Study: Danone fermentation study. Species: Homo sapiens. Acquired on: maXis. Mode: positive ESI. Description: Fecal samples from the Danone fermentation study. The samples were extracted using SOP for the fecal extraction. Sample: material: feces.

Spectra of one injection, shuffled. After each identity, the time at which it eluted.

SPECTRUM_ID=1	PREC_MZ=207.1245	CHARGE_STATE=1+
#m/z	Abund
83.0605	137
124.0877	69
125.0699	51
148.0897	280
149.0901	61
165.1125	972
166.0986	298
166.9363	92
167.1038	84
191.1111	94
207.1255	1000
Level 2: C10H11N3O | [M+NH4]+ | CC1CC=NN1C(=O)c1cccnc1 Ambiguous: Azolimine (Cn1c(O)cn(-c2ccccc2)c1=N) fits too. Class: Pyridines and derivatives. RT 7.6 min.
Peak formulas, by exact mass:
  83.0605 C4H7N2+
  124.0877 C6H10N3+ (C4H5NO lost)
  165.1125 C8H13N4+ (C2H2O lost)
  207.1255 precursor

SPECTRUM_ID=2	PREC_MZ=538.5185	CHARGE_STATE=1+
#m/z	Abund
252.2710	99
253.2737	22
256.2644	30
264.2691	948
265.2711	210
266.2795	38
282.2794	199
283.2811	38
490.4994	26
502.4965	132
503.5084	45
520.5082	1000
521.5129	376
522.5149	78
Level 3: Cer 18:1;O2/16:0 | C34H67NO3 | [M+H]+. Double-bond positions are not determined. RT 9.9 min.
Peak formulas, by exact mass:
  264.2691 C18H34N+
  282.2794 C18H36NO+
  502.4965 C34H64NO+ (2 H2O lost)
  520.5082 C34H66NO2+ (H2O lost)

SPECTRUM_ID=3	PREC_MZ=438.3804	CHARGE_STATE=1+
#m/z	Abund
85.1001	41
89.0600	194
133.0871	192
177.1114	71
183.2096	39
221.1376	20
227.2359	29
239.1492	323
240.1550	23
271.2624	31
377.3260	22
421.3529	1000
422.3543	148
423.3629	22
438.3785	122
Likely formula C23H48O6 ([M+NH4]+, ion C23H52NO6+). Class: Organooxygen compounds. RT 6.8 min.
Candidates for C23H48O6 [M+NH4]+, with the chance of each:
  2-[2-[2-[2-(2-tridecoxyethoxy)ethoxy]ethoxy]ethoxy]ethanol, CCCCCCCCCCCCCOCCOCCOCCOCCOCCO, p=37%
  CCCCCCCCCCC(C)COCCOCCOCCOCCOCCO (in silico), p=3%
  not listed, p=60%
Peak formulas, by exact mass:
  239.1492 C10H23O6+
  421.3529 C23H49O6+ (NH3 lost)
  438.3785 precursor

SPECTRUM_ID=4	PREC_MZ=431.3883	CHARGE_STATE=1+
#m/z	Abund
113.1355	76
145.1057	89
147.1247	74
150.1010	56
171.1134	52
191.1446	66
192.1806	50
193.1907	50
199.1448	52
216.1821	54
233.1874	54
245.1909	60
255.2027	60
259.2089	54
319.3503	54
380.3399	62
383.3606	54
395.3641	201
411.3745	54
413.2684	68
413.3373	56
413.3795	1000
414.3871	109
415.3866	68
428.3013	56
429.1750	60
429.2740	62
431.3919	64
Composition C29H51O2+; not identified further. RT 7.8 min.
Peak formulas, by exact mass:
  245.1909 C17H25O+
  413.3795 C29H49O+ (H2O lost)
  414.3871 C29H50O+•
  431.3919 precursor

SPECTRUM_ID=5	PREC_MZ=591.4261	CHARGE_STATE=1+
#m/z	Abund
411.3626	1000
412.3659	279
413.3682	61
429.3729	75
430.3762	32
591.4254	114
Likely formula C35H58O7 ([M+H]+, ion C35H59O7+). RT 7.1 min.
Candidates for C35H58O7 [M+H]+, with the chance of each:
  CCC(CCC(C)C1CCC2C3C(=O)C=C4CC(OC5OC(CO)C(O)C(O)C5O)CCC4(C)C3CCC12C)C(C)C, p=47%
  not listed, p=53%
Peak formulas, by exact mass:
  411.3626 C29H47O+
  429.3729 C29H49O2+
  591.4254 precursor

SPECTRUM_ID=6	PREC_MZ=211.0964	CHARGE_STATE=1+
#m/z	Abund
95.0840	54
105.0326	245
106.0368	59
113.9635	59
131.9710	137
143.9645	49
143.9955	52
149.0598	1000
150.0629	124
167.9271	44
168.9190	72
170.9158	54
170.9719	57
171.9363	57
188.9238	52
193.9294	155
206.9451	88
Likely formula C11H14O4 ([M+H]+, ion C11H15O4+). RT 11.5 min.
Candidates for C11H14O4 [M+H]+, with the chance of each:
  2-(2-Hydroxyethoxy)ethyl benzoate, O=C(OCCOCCO)c1ccccc1, p=39%
  not listed, p=61%
Peak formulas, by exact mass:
  105.0326 C7H5O+
  149.0598 C9H9O2+ (C2H6O2 lost)

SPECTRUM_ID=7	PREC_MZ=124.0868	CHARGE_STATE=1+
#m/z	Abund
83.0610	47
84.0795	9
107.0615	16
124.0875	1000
Composition C6H10N3+; not identified further. RT 11.0 min.
Peak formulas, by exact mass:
  83.0610 C4H7N2+ (C2H3N lost)
  124.0875 precursor

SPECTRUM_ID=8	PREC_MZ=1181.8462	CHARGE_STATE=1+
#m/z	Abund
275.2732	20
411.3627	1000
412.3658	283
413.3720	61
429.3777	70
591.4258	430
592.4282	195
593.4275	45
Composition C70H117O14+; not identified further. RT 7.1 min.
Candidates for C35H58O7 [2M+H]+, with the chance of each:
  CCC(CCC(C)C1CCC2C3C(=O)C=C4CC(OC5OC(CO)C(O)C(O)C5O)CCC4(C)C3CCC12C)C(C)C, p=30%
  not listed, p=70%
Peak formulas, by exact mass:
  411.3627 C29H47O+

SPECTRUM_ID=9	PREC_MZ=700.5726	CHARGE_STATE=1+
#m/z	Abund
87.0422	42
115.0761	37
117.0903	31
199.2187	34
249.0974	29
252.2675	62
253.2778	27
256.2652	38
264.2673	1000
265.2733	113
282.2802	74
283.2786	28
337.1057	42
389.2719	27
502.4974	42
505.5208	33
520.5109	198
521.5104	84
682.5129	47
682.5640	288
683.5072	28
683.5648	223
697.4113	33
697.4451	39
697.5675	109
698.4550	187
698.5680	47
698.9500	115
Head-group and chain ions give hexosylceramide: HexCer 18:1;O2/16:0, C40H77NO8, [M+H]+. Double-bond positions are not determined. RT 9.0 min.
Peak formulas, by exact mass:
  252.2675 C17H34N+
  264.2673 C18H34N+
  282.2802 C18H36NO+
  502.4974 C34H64NO+
  520.5109 C34H66NO2+
  521.5104 C38H65+
  682.5640 C40H76NO7+ (H2O lost)

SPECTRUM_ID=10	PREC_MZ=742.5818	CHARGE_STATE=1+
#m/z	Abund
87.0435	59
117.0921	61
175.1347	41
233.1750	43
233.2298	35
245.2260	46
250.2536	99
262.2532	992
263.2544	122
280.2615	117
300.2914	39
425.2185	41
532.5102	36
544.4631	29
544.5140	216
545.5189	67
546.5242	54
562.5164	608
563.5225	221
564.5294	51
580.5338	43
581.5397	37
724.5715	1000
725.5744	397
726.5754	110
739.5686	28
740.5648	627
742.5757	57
Likely formula C42H79NO9 ([M+H]+, ion C42H80NO9+). Class: Sphingolipids. RT 9.0 min.
Peak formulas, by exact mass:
  87.0435 C4H7O2+
  233.1750 C12H25O4+
  245.2260 C18H29+
  250.2536 C17H32N+
  262.2532 C18H32N+
  546.5242 C36H68NO2+
  562.5164 C36H68NO3+
  724.5715 C42H78NO8+ (H2O lost)
  742.5757 precursor

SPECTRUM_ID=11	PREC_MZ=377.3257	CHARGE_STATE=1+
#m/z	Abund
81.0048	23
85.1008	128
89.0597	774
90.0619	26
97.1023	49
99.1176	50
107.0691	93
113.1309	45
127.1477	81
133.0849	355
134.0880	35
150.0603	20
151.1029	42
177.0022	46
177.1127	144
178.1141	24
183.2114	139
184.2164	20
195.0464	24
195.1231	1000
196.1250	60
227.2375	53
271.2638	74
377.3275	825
Likely formula C21H44O5 ([M+H]+, ion C21H45O5+). Class: Organooxygen compounds. RT 6.8 min.
Candidates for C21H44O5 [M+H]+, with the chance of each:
  2-[2-[2-(2-tridecoxyethoxy)ethoxy]ethoxy]ethanol, CCCCCCCCCCCCCOCCOCCOCCOCCO, p=43%
  2-[2-[2-[2-(11-methyldodecoxy)ethoxy]ethoxy]ethoxy]ethanol, CC(C)CCCCCCCCCCOCCOCCOCCOCCO, p=5%
  not listed, p=52%
Peak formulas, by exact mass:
  85.1008 C6H13+
  99.1176 C7H15+
  127.1477 C9H19+
  183.2114 C13H27+
  195.1231 C8H19O5+
  227.2375 C15H31O+
  271.2638 C17H35O2+
  377.3275 precursor

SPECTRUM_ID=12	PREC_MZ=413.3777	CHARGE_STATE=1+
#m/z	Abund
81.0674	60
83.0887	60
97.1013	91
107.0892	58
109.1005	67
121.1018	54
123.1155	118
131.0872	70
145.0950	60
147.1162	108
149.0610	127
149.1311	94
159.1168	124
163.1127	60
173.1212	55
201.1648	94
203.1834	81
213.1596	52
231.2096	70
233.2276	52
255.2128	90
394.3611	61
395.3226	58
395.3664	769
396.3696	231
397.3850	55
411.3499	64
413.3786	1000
Composition C29H49O+; not identified further. Class: Steroids and steroid derivatives. RT 7.8 min.
Candidates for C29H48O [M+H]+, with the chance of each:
  24-Methylenelophenol, C=C(CCC(C)C1CCC2C3=CCC4C(C)C(O)CCC4(C)C3CCC21C)C(C)C, p=11%
  C=C(CCC(C)C1CCC2C3=C(CCC21C)C1(C)C(O)CCC(C)C1CC3)C(C)C, p=9%
  CC(C)=C(C)CCC(C)C1CCC2C3=C(CCC21C)C1(C)CCC(O)C(C)C1CC3, p=7%
  not listed, p=73%
Peak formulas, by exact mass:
  97.1013 C7H13+
  109.1005 C8H13+
  121.1018 C9H13+
  147.1162 C11H15+
  159.1168 C12H15+
  231.2096 C17H27+
  395.3664 C29H47+ (H2O lost)
  413.3786 precursor

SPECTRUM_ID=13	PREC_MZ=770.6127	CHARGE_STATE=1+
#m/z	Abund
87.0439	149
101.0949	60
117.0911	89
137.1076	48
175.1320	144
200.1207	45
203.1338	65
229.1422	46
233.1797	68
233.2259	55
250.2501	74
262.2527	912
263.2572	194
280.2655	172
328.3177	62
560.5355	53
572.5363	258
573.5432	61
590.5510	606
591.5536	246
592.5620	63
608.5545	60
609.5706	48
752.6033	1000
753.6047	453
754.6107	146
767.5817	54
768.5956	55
[M+H]+ of HexCer 38:2;O3, C44H83NO9. RT 9.6 min.
Peak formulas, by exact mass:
  87.0439 C4H7O2+
  117.0911 C6H13O2+
  175.1320 C9H19O3+
  229.1422 C12H21O4+
  233.2259 C17H29+
  262.2527 C18H32N+
  573.5432 C35H73O5+
  590.5510 C38H72NO3+
  752.6033 C44H82NO8+ (H2O lost)

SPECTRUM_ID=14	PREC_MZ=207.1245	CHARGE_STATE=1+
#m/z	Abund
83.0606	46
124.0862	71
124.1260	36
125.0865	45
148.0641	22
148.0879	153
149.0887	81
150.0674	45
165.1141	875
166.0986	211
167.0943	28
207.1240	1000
Likely formula C10H14N4O ([M+H]+, ion C10H15N4O+). RT 8.7 min.
Peak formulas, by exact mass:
  83.0606 C4H7N2+
  124.0862 C6H10N3+ (C4H5NO lost)
  165.1141 C8H13N4+ (C2H2O lost)
  207.1240 precursor

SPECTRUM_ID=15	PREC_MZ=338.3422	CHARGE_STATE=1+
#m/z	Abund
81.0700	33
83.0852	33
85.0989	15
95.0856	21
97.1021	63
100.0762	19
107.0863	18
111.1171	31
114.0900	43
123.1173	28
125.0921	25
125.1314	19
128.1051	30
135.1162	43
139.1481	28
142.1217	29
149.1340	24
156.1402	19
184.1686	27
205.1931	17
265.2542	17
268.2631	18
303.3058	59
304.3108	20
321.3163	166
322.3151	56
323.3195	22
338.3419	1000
Likely formula C22H43NO ([M+H]+, ion C22H44NO+). RT 8.3 min.
Peak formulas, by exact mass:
  81.0700 C6H9+
  83.0852 C6H11+
  95.0856 C7H11+
  97.1021 C7H13+
  100.0762 C5H10NO+
  107.0863 C8H11+
  111.1171 C8H15+
  123.1173 C9H15+
  125.1314 C9H17+
  135.1162 C10H15+
  139.1481 C10H19+
  142.1217 C8H16NO+
  184.1686 C11H22NO+
  268.2631 C17H34NO+ (C5H10 lost)
  303.3058 C22H39+ (H2O + NH3 lost)
  321.3163 C22H41O+ (NH3 lost)
  338.3419 precursor

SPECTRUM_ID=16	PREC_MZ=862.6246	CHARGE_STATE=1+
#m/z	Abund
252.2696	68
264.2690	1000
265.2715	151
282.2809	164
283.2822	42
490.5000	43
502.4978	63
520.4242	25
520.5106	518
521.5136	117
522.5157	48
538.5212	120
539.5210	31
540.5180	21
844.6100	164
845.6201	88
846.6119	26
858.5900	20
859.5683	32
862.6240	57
Hex2Cer 18:1;O2/16:0, C46H87NO13, [M+H]+ (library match). RT 8.6 min.
Peak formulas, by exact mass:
  252.2696 C17H34N+
  264.2690 C18H34N+
  490.5000 C33H64NO+
  502.4978 C34H64NO+
  520.5106 C34H66NO2+
  538.5212 C34H68NO3+
  862.6240 precursor

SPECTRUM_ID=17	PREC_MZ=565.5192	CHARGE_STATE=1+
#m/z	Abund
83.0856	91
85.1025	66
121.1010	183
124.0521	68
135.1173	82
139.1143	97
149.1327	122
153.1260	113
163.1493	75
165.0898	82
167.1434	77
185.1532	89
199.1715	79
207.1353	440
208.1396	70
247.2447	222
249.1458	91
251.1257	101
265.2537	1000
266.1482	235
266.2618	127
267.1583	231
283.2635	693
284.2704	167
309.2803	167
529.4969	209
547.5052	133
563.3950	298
Composition C36H69O4+; not identified further. Class: Fatty Acyls. RT 7.6 min.
Peak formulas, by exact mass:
  83.0856 C6H11+
  121.1010 C9H13+
  135.1173 C10H15+
  149.1327 C11H17+
  167.1434 C11H19O+
  185.1532 C11H21O2+
  265.2537 C18H33O+
  283.2635 C18H35O2+
  529.4969 C36H65O2+ (2 H2O lost)
  547.5052 C36H67O3+ (H2O lost)
